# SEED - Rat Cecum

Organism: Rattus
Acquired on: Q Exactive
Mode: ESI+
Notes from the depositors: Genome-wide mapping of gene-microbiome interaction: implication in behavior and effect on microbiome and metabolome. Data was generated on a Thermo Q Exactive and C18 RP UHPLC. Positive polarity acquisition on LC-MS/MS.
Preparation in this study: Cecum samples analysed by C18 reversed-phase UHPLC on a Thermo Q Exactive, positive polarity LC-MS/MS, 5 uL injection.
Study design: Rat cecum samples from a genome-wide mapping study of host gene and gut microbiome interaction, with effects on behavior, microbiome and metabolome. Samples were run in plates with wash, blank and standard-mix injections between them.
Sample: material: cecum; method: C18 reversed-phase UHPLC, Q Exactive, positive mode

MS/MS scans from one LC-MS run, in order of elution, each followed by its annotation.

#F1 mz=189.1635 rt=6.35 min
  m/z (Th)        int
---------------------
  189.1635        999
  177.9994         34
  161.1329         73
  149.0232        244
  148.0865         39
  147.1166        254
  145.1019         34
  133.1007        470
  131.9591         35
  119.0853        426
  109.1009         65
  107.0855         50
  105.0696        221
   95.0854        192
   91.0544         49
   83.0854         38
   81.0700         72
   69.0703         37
Ion formula C14H21+; adduct and structure open.
Peak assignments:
- 69.0703 C5H9+
- 81.0700 C6H9+
- 83.0854 C6H11+
- 91.0544 C7H7+ (C7H14 lost)
- 95.0854 C7H11+ (C7H10 lost)
- 105.0696 C8H9+ (C6H12 lost)
- 107.0855 C8H11+ (C6H10 lost)
- 109.1009 C8H13+ (C6H8 lost)
- 119.0853 C9H11+ (C5H10 lost)
- 133.1007 C10H13+ (C4H8 lost)
- 145.1019 C11H13+ (C3H8 lost)
- 147.1166 C11H15+ (C3H6 lost)
- 161.1329 C12H17+ (C2H4 lost)
- 189.1635 C14H21+ precursor
Possible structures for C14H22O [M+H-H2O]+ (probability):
- C=C(C)C1CCC2(C)CCC(O)C=C2C1, p=0.09
- CC1(O)CCC2C=CCC3C(C21)C3(C)C (in silico), p=0.03
- CC1=CC2(C=CC(C)O2)C(C(C)C)CC1, p=0.03
- other, p=0.85

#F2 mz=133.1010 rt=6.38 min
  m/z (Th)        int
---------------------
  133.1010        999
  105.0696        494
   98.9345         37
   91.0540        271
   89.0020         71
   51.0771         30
Ion formula C10H13+; adduct and structure open.
Peak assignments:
- 91.0540 C7H7+ (C3H6 lost)
- 105.0696 C8H9+ (C2H4 lost)
- 133.1010 C10H13+ precursor

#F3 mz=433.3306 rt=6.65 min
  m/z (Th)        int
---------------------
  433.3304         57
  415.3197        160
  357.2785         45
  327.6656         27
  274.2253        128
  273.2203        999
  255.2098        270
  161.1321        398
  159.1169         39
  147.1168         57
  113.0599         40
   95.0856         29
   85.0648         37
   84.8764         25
Ion formula C27H45O4+; adduct and structure open.
Peak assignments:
- 113.0599 C6H9O2+
- 147.1168 C11H15+
- 161.1321 C12H17+
- 255.2098 C19H27+
- 273.2203 C19H29O+
- 357.2785 C24H37O2+ (C3H8O2 lost)
- 415.3197 C27H43O3+ (H2O lost)
- 433.3304 C27H45O4+ precursor
